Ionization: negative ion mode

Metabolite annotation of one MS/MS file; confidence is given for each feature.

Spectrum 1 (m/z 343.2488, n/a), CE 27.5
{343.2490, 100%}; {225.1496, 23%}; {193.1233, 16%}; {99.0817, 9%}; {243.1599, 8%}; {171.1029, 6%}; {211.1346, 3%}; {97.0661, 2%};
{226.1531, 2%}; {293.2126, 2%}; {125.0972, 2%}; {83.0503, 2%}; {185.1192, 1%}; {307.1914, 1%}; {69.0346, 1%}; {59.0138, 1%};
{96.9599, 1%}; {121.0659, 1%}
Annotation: C19H35O5-; most likely C19H36O5 as [M-H]-. No structure assigned. Class: Fatty Acyls. Confidence 0.97.
Chance of each structure for C19H36O5 [M-H]-: 9,13-dihydroxy-12-methoxyoctadec-10-enoic acid, CCCCCC(O)C(C=CC(O)CCCCCCCC(=O)O)OC (0.30); 9,13-dihydroxy-10-methoxyoctadec-11-enoic acid, CCCCCC(O)C=CC(OC)C(O)CCCCCCCC(=O)O (0.05); 12,13-dihydroxy-11-methoxy-9-octadecenoic acid, CCCCCC(O)C(O)C(C=CCCCCCCCC(=O)O)OC (0.04); other (0.61)
Peak formulas, by exact mass: 59.0138 C2H3O2-; 69.0346 C4H5O-; 83.0503 C5H7O-; 97.0661 C6H9O-; 99.0817 C6H11O-; 121.0659 C8H9O-; 125.0972 C8H13O-; 171.1029 C9H15O3-; 185.1192 C10H17O3-; 211.1346 C12H19O3-; 225.1496 C13H21O3-; 243.1599 C13H23O4-; 293.2126 C18H29O3- (loss of CH6O2); 343.2490 C19H35O5- precursor

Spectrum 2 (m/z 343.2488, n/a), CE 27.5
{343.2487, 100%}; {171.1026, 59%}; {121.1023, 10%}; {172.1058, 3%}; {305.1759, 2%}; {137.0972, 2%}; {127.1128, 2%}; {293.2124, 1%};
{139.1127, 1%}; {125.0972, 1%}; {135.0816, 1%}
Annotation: C19H35O5-; most likely C19H36O5 as [M-H]-. No structure assigned. Class: Fatty Acyls. Confidence 0.98.
Chance of each structure for C19H36O5 [M-H]-: 9,13-dihydroxy-10-methoxyoctadec-11-enoic acid, CCCCCC(O)C=CC(OC)C(O)CCCCCCCC(=O)O (0.30); 9,12-dihydroxy-13-methoxyoctadec-10-enoic acid, CCCCCC(OC)C(O)C=CC(O)CCCCCCCC(=O)O (0.06); 9,13-dihydroxy-12-methoxyoctadec-10-enoic acid, CCCCCC(O)C(C=CC(O)CCCCCCCC(=O)O)OC (0.05); other (0.59)
Peak formulas, by exact mass: 121.1023 C9H13-; 171.1026 C9H15O3-; 343.2487 C19H35O5- precursor

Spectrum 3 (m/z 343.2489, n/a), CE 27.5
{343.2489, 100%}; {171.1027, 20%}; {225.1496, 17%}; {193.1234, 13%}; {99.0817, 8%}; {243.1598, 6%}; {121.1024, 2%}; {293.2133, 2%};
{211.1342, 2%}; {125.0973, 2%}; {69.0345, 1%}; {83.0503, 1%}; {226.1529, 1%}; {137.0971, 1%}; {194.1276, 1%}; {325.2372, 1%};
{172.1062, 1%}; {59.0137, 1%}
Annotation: C19H35O5-; most likely C19H36O5 as [M-H]-. No structure assigned. Class: Fatty Acyls. Confidence 1.00.
Chance of each structure for C19H36O5 [M-H]-: 9,13-dihydroxy-12-methoxyoctadec-10-enoic acid, CCCCCC(O)C(C=CC(O)CCCCCCCC(=O)O)OC (0.30); 9,13-dihydroxy-10-methoxyoctadec-11-enoic acid, CCCCCC(O)C=CC(OC)C(O)CCCCCCCC(=O)O (0.05); 12,13-dihydroxy-11-methoxy-9-octadecenoic acid, CCCCCC(O)C(O)C(C=CCCCCCCCC(=O)O)OC (0.04); other (0.61)
Peak formulas, by exact mass: 69.0345 C4H5O-; 83.0503 C5H7O-; 99.0817 C6H11O-; 121.1024 C9H13-; 125.0973 C8H13O-; 137.0971 C9H13O-; 171.1027 C9H15O3-; 211.1342 C12H19O3-; 225.1496 C13H21O3-; 243.1598 C13H23O4-; 293.2133 C18H29O3- (loss of CH6O2); 343.2489 C19H35O5- precursor

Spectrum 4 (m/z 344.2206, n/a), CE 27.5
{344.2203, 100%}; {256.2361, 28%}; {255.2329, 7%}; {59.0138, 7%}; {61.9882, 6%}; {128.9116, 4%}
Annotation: Not annotated.

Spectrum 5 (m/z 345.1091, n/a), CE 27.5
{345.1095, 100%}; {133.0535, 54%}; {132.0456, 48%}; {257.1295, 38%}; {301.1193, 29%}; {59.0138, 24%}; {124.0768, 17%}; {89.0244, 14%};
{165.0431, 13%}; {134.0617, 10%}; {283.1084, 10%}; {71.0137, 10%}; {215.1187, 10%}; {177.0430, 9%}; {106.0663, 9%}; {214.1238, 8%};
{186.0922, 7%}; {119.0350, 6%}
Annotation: C17H17N2O6-; most likely C17H18N2O6 as [M-H]-. No structure assigned. Confidence 0.97.
Peak formulas, by exact mass: 59.0138 C2H3O2-; 71.0137 C3H3O2-; 89.0244 C3H5O3-; 106.0663 C7H8N-; 119.0350 C4H7O4-; 124.0768 C7H10NO-; 132.0456 C8H6NO-; 133.0535 C8H7NO-•; 134.0617 C8H8NO-; 165.0431 C8H7NO3-•; 177.0430 C9H7NO3-•; 186.0922 C12H12NO-; 214.1238 C14H16NO-; 215.1187 C13H15N2O-; 257.1295 C15H17N2O2- (loss of C2O4); 301.1193 C16H17N2O4- (loss of CO2); 345.1095 C17H17N2O6- precursor

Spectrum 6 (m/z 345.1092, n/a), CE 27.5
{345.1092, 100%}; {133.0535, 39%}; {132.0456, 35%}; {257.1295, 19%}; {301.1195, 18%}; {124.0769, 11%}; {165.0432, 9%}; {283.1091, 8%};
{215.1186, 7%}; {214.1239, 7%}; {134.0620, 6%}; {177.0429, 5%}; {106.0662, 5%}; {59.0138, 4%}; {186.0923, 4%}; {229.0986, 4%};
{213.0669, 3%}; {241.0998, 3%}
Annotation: C17H17N2O6-; most likely C17H18N2O6 as [M-H]-. No structure assigned. Confidence 0.98.
Peak formulas, by exact mass: 59.0138 C2H3O2-; 106.0662 C7H8N-; 124.0769 C7H10NO-; 132.0456 C8H6NO-; 133.0535 C8H7NO-•; 134.0620 C8H8NO-; 165.0432 C8H7NO3-•; 177.0429 C9H7NO3-•; 186.0923 C12H12NO-; 213.0669 C12H9N2O2-; 214.1239 C14H16NO-; 215.1186 C13H15N2O-; 229.0986 C13H13N2O2-; 257.1295 C15H17N2O2- (loss of C2O4); 283.1091 C16H15N2O3- (loss of CH2O3); 301.1195 C16H17N2O4- (loss of CO2); 345.1092 C17H17N2O6- precursor

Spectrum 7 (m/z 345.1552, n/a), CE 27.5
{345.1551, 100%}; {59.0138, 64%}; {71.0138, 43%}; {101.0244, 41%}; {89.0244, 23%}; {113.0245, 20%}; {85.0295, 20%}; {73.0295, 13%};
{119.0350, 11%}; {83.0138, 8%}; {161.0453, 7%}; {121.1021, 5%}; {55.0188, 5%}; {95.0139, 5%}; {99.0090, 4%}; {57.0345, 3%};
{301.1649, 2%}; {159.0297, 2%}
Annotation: C16H25O8-; most likely C16H26O8 as [M-H]-. No structure assigned. Confidence 0.99.
Peak formulas, by exact mass: 55.0188 C3H3O-; 57.0345 C3H5O-; 59.0138 C2H3O2-; 71.0138 C3H3O2-; 73.0295 C3H5O2-; 83.0138 C4H3O2-; 85.0295 C4H5O2-; 89.0244 C3H5O3-; 95.0139 C5H3O2-; 99.0090 C4H3O3-; 101.0244 C4H5O3-; 113.0245 C5H5O3-; 119.0350 C4H7O4-; 121.1021 C9H13-; 161.0453 C6H9O5-; 345.1551 C16H25O8- precursor

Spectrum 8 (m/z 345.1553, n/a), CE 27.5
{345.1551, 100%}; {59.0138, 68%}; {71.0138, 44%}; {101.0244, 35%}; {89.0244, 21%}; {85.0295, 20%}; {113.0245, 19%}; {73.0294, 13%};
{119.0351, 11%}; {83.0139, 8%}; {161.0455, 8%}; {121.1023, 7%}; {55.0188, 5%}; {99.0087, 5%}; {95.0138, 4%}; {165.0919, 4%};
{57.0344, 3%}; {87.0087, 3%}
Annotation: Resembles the [M-H]- spectrum of 2-[1-hydroxy-1-(4-methoxyphenyl)propan-2-yl]oxy-6-(hydroxymethyl)oxane-3,4,5-triol (COc1ccc(C(O)C(C)OC2OC(CO)C(O)C(O)C2O)cc1, m/z 343.1398); the precursor differs by +H2. So [M-H]- of C16H26O8.
Peak formulas, by exact mass: 55.0188 C3H3O-; 57.0344 C3H5O-; 59.0138 C2H3O2-; 71.0138 C3H3O2-; 73.0294 C3H5O2-; 83.0139 C4H3O2-; 85.0295 C4H5O2-; 87.0087 C3H3O3-; 89.0244 C3H5O3-; 95.0138 C5H3O2-; 99.0087 C4H3O3-; 101.0244 C4H5O3-; 113.0245 C5H5O3-; 119.0351 C4H7O4-; 161.0455 C6H9O5-; 345.1551 C16H25O8- precursor
